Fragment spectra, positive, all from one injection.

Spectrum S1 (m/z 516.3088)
184.0735   100 C5H15NO4P+, 104.1071   84 C5H14NO+, 86.0966   21 C5H12N+, 516.3077   14 C26H47NO7P+ (precursor), 125.0000   9 C2H6O4P+, 498.2986   7 C26H45NO6P+ loss of H2O
Identity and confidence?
LPC 18:4, C26H46NO7P, [M+H]+; lysophosphatidylcholine by its class-specific fragments. Retention time: 572 s.

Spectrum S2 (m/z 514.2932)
184.0735   100 C5H15NO4P+, 104.1071   89 C5H14NO+, 86.0966   26 C5H12N+, 514.2933   14 C26H45NO7P+ (precursor), 125.0000   10 C2H6O4P+, 496.2835   8 C26H43NO6P+ loss of H2O
Annotation?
LPC 18:5, C26H44NO7P, [M+H]+; lysophosphatidylcholine by its class-specific fragments. The chain is known only by its carbons and double bonds. Retention time: 564 s.

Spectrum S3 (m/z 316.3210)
316.3212   100 C19H42NO2+ (precursor), 106.0863   26, 88.0758   13, 85.1013   2 C6H13+, 298.3105   1 C19H40NO+ loss of H2O
What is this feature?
The ion is C19H42NO2+. Retention time: 598 s.

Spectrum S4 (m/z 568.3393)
184.0733   100 C5H15NO4P+, 104.1069   81 C5H14NO+, 86.0965   22 C5H12N+, 568.3396   11 C30H51NO7P+ (precursor), 124.9998   9 C2H6O4P+, 550.3291   6 C30H49NO6P+ loss of H2O
Best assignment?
LPC 22:6, C30H50NO7P, [M+H]+; lysophosphatidylcholine by its class-specific fragments. Retention time: 602 s.

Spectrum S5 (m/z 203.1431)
203.1430   100 C14H19O+ (precursor), 185.1324   30 C14H17+ loss of H2O, 170.1089   12 C13H14+•, 157.1012   6 C12H13+ loss of C2H6O, 119.0855   3 C9H11+ loss of C5H8O, 161.1324   2 C12H17+ loss of C2H2O, 161.0960   2 C11H13O+ loss of C3H6
What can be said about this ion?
The ion is C14H19O+. Retention time: 624 s.

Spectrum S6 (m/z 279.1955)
247.1694   100 C16H23O2+ loss of CH4O, 219.0571   36, 201.1638   26 C15H21+ loss of C2H6O3, 145.1012   22 C11H13+ loss of C6H14O3, 159.1169   21 C12H15+ loss of C5H12O3, 191.1066   14 C12H15O2+ loss of C5H12O, 205.1224   9 C13H17O2+ loss of C4H10O, 219.1744   6 C15H23O+ loss of C2H4O2
Which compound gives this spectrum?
The ion is C17H27O3+. Retention time: 623 s.

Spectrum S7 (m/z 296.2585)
279.2321   100 C18H31O2+ loss of NH3, 153.1275   66 C10H17O+ loss of C8H17NO, 81.0701   53 C6H9+, 95.0856   50 C7H11+, 135.1169   40 C10H15+ loss of C8H19NO2, 121.1012   40 C9H13+ loss of C9H21NO2, 109.1013   35 C8H13+ loss of C10H21NO2, 107.0856   35 C8H11+ loss of C10H23NO2, 261.2214   34 C18H29O+ loss of H2O + NH3, 93.0699   32 C7H9+, 296.2594   31 C18H34NO2+ (precursor), 141.1274   30 C9H17O+ loss of C9H17NO, 83.0857   27 C6H11+, 233.2265   20 C17H29+ loss of CH5NO2, 123.1169   18 C9H15+ loss of C9H19NO2, 243.2114   16 C18H27+ loss of 2 H2O + NH3, 149.1326   14 C11H17+ loss of C7H17NO2, 183.1379   13 C11H19O2+ loss of C7H15N, 251.2366   13 C17H31O+ loss of CH3NO, 79.0545   12 C6H7+, 137.1326   12 C10H17+ loss of C8H17NO2, 97.0649   11 C6H9O+ loss of C12H25NO, 97.1013   11 C7H13+ loss of C11H21NO2, 135.0807   10 C9H11O+ loss of C9H23NO, 170.1178   10 C9H16NO2+ loss of C9H18, 149.0964   9 C10H13O+ loss of C8H21NO, 111.0803   9 C7H11O+ loss of C11H23NO, 133.1011   9 C10H13+ loss of C8H21NO2, 131.0856   9 C10H11+ loss of C8H23NO2, 163.1484   8 C12H19+ loss of C6H15NO2, 139.1119   8 C9H15O+ loss of C9H19NO, 219.2104   7 C16H27+ loss of C2H7NO2, 151.1482   7 C11H19+ loss of C7H15NO2, 119.0858   7 C9H11+ loss of C9H23NO2, 123.0802   7 C8H11O+ loss of C10H23NO, 125.0961   6 C8H13O+ loss of C10H21NO
Which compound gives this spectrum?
The ion is C18H34NO2+. Retention time: 620 s.

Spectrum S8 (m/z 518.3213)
104.1070   100 C5H14NO+, 459.2483   62 C21H41NaO7P+ loss of C3H9N, 146.9818   19 C2H5NaO4P+, 518.3215   16 C24H50NNaO7P+ (precursor), 86.0965   14 C5H12N+, 313.2739   12 C19H37O3+
Annotation?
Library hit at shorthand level: LPC 16:0 | C24H50NO7P | [M+Na]+. Class: lysophosphatidylcholine. Retention time: 615 s.

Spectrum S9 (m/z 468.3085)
184.0733   100 C5H15NO4P+, 104.1070   83 C5H14NO+, 86.0965   18 C5H12N+, 468.3087   17 C22H47NO7P+ (precursor), 450.2980   8 C22H45NO6P+ loss of H2O, 124.9998   8 C2H6O4P+
Best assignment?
Fragments are those of a lysophosphatidylcholine. Mass fits LPC 14:0, C22H46NO7P, as [M+H]+. Retention time: 583 s.

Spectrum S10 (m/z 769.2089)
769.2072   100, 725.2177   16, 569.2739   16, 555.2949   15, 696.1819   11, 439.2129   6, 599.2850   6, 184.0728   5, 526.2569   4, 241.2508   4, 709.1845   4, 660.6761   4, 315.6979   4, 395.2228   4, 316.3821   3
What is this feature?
Not annotated. Retention time: 618 s.

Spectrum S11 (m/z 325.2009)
209.1172   100 C12H17O3+ loss of C6H12O2, 237.1122   87 C13H17O4+ loss of C5H12O, 269.1384   18 C14H21O5+ loss of C4H8, 153.0546   8 C8H9O3+ loss of C10H20O2, 293.1752   7 C17H25O4+ loss of CH4O, 111.0440   5 C6H7O2+, 181.0495   5 C9H9O4+ loss of C9H20O, 191.1065   5 C12H15O2+ loss of C6H14O3, 325.2021   4 C18H29O5+ (precursor)
What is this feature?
Best ion formula, uncertain: C18H29O5+. Retention time: 607 s.

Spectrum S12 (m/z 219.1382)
173.1327   100 C13H17+ loss of CH2O2, 219.1382   76 C14H19O2+ (precursor), 145.1013   35 C11H13+ loss of C3H6O2, 131.0857   28 C10H11+ loss of C4H8O2, 191.1433   18 C13H19O+ loss of CO, 119.0857   9 C9H11+ loss of C5H8O2, 158.1091   6, 105.0701   6 C8H9+ loss of C6H10O2, 159.1175   6 C12H15+ loss of C2H4O2, 201.1273   5 C14H17O+ loss of H2O, 159.0807   4 C11H11O+ loss of C3H8O, 147.1169   4 C11H15+ loss of C3H4O2, 117.0698   4 C9H9+ loss of C5H10O2, 133.1011   4 C10H13+ loss of C4H6O2
What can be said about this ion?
The ion is C14H19O2+. Retention time: 575 s.

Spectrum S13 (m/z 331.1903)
271.1695   100 C18H23O2+ loss of C2H4O2, 149.0599   38 C9H9O2+ loss of C11H18O2, 191.1065   14 C12H15O2+ loss of C8H12O2, 95.0857   12 C7H11+, 177.0912   10 C11H13O2+ loss of C9H14O2, 331.1911   10 C20H27O4+ (precursor), 81.0701   9 C6H9+, 121.1013   8 C9H13+, 159.1167   7 C12H15+ loss of C8H12O4, 313.2746   7, 109.1012   7 C8H13+, 119.0854   6 C9H11+, 131.0853   6 C10H11+, 93.0700   6 C7H9+, 109.0648   6 C7H9O+, 149.0959   6 C10H13O+ loss of C10H14O3, 173.0963   6 C12H13O+ loss of C8H14O3, 143.0855   6 C11H11+ loss of C9H16O4, 229.1581   6 C16H21O+ loss of C4H6O3, 89.0597   6, 189.1279   5 C13H17O+ loss of C7H10O3, 85.1014   5 C6H13+, 83.0858   5 C6H11+, 133.1012   5 C10H13+ loss of C10H14O4, 171.1168   5 C13H15+ loss of C7H12O4, 91.0543   5 C7H7+, 161.0962   5 C11H13O+ loss of C9H14O3, 107.0855   5 C8H11+, 145.1016   5 C11H13+ loss of C9H14O4, 151.0755   4 C9H11O2+ loss of C11H16O2, 105.0699   4 C8H9+, 129.0546   4 C6H9O3+, 189.0911   4 C12H13O2+ loss of C8H14O2, 147.0805   4 C10H11O+ loss of C10H16O3, 187.1120   4 C13H15O+ loss of C7H12O3, 185.1326   4 C14H17+ loss of C6H10O4
Identity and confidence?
The ion is C20H27O4+. Retention time: 626 s.

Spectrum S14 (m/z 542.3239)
184.0733   100 C5H15NO4P+, 104.1069   81 C5H14NO+, 86.0965   22 C5H12N+, 542.3240   11 C28H49NO7P+ (precursor), 124.9998   10 C2H6O4P+, 524.3135   6 C28H47NO6P+ loss of H2O
Identity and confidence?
lysophosphatidylcholine; LPC 20:5; C28H48NO7P; [M+H]+. Retention time: 588 s.

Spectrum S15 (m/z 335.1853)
303.1592   100 C18H23O4+ loss of CH4O, 335.1861   92 C19H27O5+ (precursor), 285.1485   91 C18H21O3+ loss of CH6O2, 129.0546   71 C6H9O3+, 175.1119   69 C12H15O+ loss of C7H12O4, 243.1017   39, 261.1490   29 C16H21O3+ loss of C3H6O2, 267.1381   28 C18H19O2+ loss of CH8O3, 141.0548   26 C7H9O3+ loss of C12H18O2, 275.1642   26 C17H23O3+ loss of C2H4O2, 257.1542   25 C17H21O2+ loss of C2H6O3, 149.0959   24 C10H13O+ loss of C9H14O4, 217.1218   23 C14H17O2+ loss of C5H10O3, 157.1010   21 C12H13+ loss of C7H14O5, 225.0910   21, 81.0702   20 C6H9+, 215.1073   19 C14H15O2+ loss of C5H12O3, 165.0551   18 C9H9O3+ loss of C10H18O2, 107.0857   17 C8H11+, 145.1012   17 C11H13+ loss of C8H14O5, 121.1011   17 C9H13+, 243.1380   16 C16H19O2+ loss of C3H8O3, 229.1223   16 C15H17O2+ loss of C4H10O3, 119.0856   15 C9H11+, 197.1325   15 C15H17+ loss of C4H10O5, 187.1122   15 C13H15O+ loss of C6H12O4, 261.1130   14 C15H17O4+ loss of C4H10O, 147.1169   14 C11H15+ loss of C8H12O5, 163.1120   13 C11H15O+ loss of C8H12O4, 109.1012   13 C8H13+, 105.0699   13 C8H9+, 109.0650   13 C7H9O+, 133.1013   13 C10H13+, 173.0961   12 C12H13O+ loss of C7H14O4, 199.1119   12 C14H15O+ loss of C5H12O4, 177.0909   12 C11H13O2+ loss of C8H14O3
Identity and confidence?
The ion is C19H27O5+. Retention time: 583 s.

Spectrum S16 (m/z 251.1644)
219.1382   100 C14H19O2+ loss of CH4O, 173.1326   55 C13H17+ loss of C2H6O3, 145.1012   12 C11H13+ loss of C4H10O3, 191.1431   10 C13H19O+ loss of C2H4O2, 131.0856   9 C10H11+ loss of C5H12O3, 251.1640   5 C15H23O3+ (precursor)
Identity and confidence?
Likely formula C15H22O3 ([M+H]+, ion C15H23O3+). Retention time: 575 s.
Chance of each structure for C15H22O3 [M+H]+: C=C1C2CCC(C)(C)C1CCC(=O)C2C(=O)OC: 0.06; 3-(2-adamantyl)-2-(methoxymethyl)prop-2-enoic acid, COCC(=CC1C2CC3CC(C2)CC1C3)C(=O)O: 0.04; none of these: 0.90

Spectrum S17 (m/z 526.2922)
385.2740   100 C25H37O3+ loss of C2H8NO4P, 93.0699   29 C7H9+, 91.0543   29 C7H7+, 79.0545   23 C6H7+, 105.0699   23 C8H9+, 81.0701   22 C6H9+, 131.0855   21 C10H11+, 119.0856   19 C9H11+, 95.0856   17 C7H11+, 117.0698   16 C9H9+, 145.1012   16 C11H13+, 133.1012   15 C10H13+, 98.9842   14 H4O4P+, 107.0856   13 C8H11+, 354.2792   12 C24H36NO+ loss of C3H9O6P, 121.1012   10 C9H13+, 159.1168   10 C12H15+, 129.0699   9 C10H9+, 157.1013   9 C12H13+, 171.1170   8 C13H15+, 147.1170   8 C11H15+, 143.0856   7 C11H11+, 155.0104   6 C3H8O5P+, 173.1327   6 C13H17+, 173.0213   6 C3H10O6P+, 95.0492   6 C6H7O+, 198.0525   5 C5H13NO5P+, 185.1322   5 C14H17+, 216.0633   5 C5H15NO6P+, 109.1012   5 C8H13+, 169.1013   5 C13H13+, 508.2843   5, 124.0160   5 C2H7NO3P+, 161.1326   4 C12H17+, 209.1329   4 C16H17+, 155.0860   4 C12H11+
Annotation?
lysophosphatidylethanolamine; LPE 22:6; C27H44NO7P; [M+H]+. Retention time: 601 s.

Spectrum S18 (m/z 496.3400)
184.0733   100 C5H15NO4P+, 104.1070   78 C5H14NO+, 86.0965   18 C5H12N+, 496.3398   17 C24H51NO7P+ (precursor), 478.3291   8 C24H49NO6P+ loss of H2O, 124.9998   7 C2H6O4P+, 299.2582   5 C18H35O3+ loss of C6H16NO4P
What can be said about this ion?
[M+H]+ of LPC 16:0, C24H50NO7P (rule-based lipid annotation). The spectrum gives chain length, not branching or attachment site. Retention time: 621 s.

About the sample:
Source given for the study: environmental samples
Mass spectrometer: Q Exactive
Study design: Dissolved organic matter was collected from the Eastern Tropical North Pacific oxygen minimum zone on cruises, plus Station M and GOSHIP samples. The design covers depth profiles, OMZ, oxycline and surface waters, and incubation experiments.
Extract: solid phase extraction (PPL), methanol
Method: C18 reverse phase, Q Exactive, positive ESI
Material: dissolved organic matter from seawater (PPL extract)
Data set: Lab ETNP 2017 and 2018
Tags: DOM, marine metabolomes
Accession: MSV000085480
